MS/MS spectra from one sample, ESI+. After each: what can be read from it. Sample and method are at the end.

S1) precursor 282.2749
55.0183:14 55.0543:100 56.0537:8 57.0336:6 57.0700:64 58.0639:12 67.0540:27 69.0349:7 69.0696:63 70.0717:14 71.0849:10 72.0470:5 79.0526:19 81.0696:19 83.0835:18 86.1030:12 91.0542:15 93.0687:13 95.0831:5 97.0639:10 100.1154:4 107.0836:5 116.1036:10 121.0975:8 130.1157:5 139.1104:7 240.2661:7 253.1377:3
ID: Likely formula C18H35NO ([M+H]+, ion C18H36NO+). Class: Fatty Acyls. (p = 0.91). RT = 181 s.
Peak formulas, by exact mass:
55.0183: C3H3O+
55.0543: C4H7+
57.0336: C3H5O+
57.0700: C4H9+
58.0639: C3H8N+
67.0540: C5H7+
69.0696: C5H9+
71.0849: C5H11+
79.0526: C6H7+
81.0696: C6H9+
91.0542: C7H7+
93.0687: C7H9+
97.0639: C6H9O+
107.0836: C8H11+
139.1104: C9H15O+
240.2661: C16H34N+

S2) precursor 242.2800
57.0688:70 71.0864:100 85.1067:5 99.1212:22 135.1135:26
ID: The ion is C16H36N+. (p = 0.92). RT = 170 s.
Peak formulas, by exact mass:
57.0688: C4H9+
71.0864: C5H11+

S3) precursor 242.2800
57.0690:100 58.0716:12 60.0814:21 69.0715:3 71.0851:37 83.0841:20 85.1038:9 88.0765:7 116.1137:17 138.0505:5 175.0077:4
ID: The ion is C16H36N+. (p = 1.00). RT = 171 s.
Peak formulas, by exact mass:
57.0690: C4H9+
60.0814: C3H10N+
71.0851: C5H11+
83.0841: C6H11+

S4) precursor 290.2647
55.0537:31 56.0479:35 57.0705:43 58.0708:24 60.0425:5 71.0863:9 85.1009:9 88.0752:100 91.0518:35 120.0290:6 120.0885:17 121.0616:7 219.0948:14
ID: The ion is C16H36NO3+. (p = 0.96). RT = 120 s.
Peak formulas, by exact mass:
55.0537: C4H7+
56.0479: C3H6N+
57.0705: C4H9+
71.0863: C5H11+
85.1009: C6H13+
88.0752: C4H10NO+

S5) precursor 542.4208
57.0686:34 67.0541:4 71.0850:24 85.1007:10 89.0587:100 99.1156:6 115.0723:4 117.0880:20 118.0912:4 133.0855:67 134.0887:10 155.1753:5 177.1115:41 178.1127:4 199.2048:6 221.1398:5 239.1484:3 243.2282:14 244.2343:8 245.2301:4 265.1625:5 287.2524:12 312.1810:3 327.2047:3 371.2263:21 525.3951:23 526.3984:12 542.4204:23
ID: Likely formula C27H56O9 ([M+NH4]+, ion C27H60NO9+). Class: Organooxygen compounds. (p = 0.99). RT = 148 s.
Ranked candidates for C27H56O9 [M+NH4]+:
CCCCCCCCCCCOCCOCCOCCOCCOCCOCCOCCOCCO: 44%
none of these: 56%
Peak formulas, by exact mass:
57.0686: C4H9+
67.0541: C5H7+
71.0850: C5H11+
85.1007: C6H13+
89.0587: C4H9O2+
99.1156: C7H15+
133.0855: C6H13O3+
177.1115: C8H17O4+
199.2048: C13H27O+
265.1625: C12H25O6+
371.2263: C16H35O9+
525.3951: C27H57O9+
526.3984: C26H56NO9+
542.4204: C27H60NO9+ (precursor)

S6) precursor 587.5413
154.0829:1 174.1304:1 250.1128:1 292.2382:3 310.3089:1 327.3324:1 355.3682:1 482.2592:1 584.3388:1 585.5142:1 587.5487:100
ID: Likely formula C36H72N2O2 ([M+Na]+, ion C36H72N2NaO2+). This ion alone may not settle the call. (p = 0.90). RT = 198 s.
Peak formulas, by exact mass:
154.0829: C6H13NNaO2+
310.3089: C20H40NO+
355.3682: C22H47N2O+
587.5487: C36H72N2NaO2+ (precursor)

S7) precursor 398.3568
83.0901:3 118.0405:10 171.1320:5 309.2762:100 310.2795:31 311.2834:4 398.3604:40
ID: The ion is C24H48NO3+. Class: Fatty Acyls. (p = 0.98). RT = 174 s.
Ranked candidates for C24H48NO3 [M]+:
CCCCCCCCC=CCCCCCCCC(=O)OCC[N+](C)(C)CCO: 33%
none of these: 67%
Peak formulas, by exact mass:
309.2762: C20H37O2+
398.3604: C24H48NO3+ (precursor)

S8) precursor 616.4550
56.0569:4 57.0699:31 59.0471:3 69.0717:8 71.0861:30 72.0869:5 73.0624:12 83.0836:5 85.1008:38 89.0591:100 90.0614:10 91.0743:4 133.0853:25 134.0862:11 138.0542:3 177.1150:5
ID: Likely formula C30H62O11 ([M+NH4]+, ion C30H66NO11+). Class: Organooxygen compounds. (p = 0.95). RT = 139 s.
Ranked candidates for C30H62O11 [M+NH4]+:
CCCCCCCCCCOCCOCCOCCOCCOCCOCCOCCOCCOCCOCCO: 46%
none of these: 54%
Peak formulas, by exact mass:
57.0699: C4H9+
71.0861: C5H11+
85.1008: C6H13+
89.0591: C4H9O2+
91.0743: C4H11O2+
133.0853: C6H13O3+

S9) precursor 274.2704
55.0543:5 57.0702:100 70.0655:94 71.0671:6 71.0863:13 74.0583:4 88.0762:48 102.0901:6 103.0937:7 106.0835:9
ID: The ion is C16H36NO2+. (p = 0.99). RT = 117 s.
Ranked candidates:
Lauryldiethanolamine, CCCCCCCCCCCCN(CCO)CCO as [M+H]+: 33%
2-[2-ethyldecyl(2-hydroxyethyl)amino]ethanol, CCCCCCCCC(CC)CN(CCO)CCO as [M+H]+: 5%
Palmitic acid, CCCCCCCCCCCCCCCC(=O)O as [M+NH4]+: 4%
none of these: 58%
Peak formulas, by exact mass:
55.0543: C4H7+
57.0702: C4H9+
70.0655: C4H8N+
71.0863: C5H11+
88.0762: C4H10NO+
102.0901: C5H12NO+

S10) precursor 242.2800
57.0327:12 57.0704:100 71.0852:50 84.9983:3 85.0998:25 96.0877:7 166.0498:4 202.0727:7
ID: The ion is C16H36N+. Class: Organonitrogen compounds. (p = 1.00). RT = 157 s.
Peak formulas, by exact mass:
57.0704: C4H9+
71.0852: C5H11+
85.0998: C6H13+

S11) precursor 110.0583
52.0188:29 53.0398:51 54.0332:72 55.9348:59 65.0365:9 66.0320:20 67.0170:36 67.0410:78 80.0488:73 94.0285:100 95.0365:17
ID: Likely formula C6H7NO ([M+H]+, ion C6H8NO+). Class: Pyridines and derivatives. (p = 0.96). RT = 29 s.
Ranked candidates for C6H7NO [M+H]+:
6-Methyl-3-hydroxypyridine, Cc1ccc(O)cn1: 35%
none of these: 65%
Peak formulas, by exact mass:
52.0188: C3H2N+
53.0398: C4H5+
54.0332: C3H4N+
66.0320: C4H4N+
67.0170: C4H3O+
80.0488: C5H6N+
94.0285: C5H4NO+

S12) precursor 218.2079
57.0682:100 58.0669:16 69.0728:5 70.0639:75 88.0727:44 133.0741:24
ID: The ion is C12H28NO2+. (p = 1.00). RT = 83 s.
Peak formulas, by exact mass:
57.0682: C4H9+

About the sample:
Organism or sample type: Antarctic bacteria
Acquired on: Agilent QTOF
Sample metadata: treatment: sodium nitroprusside (SNP); medium: R2YE
Dataset: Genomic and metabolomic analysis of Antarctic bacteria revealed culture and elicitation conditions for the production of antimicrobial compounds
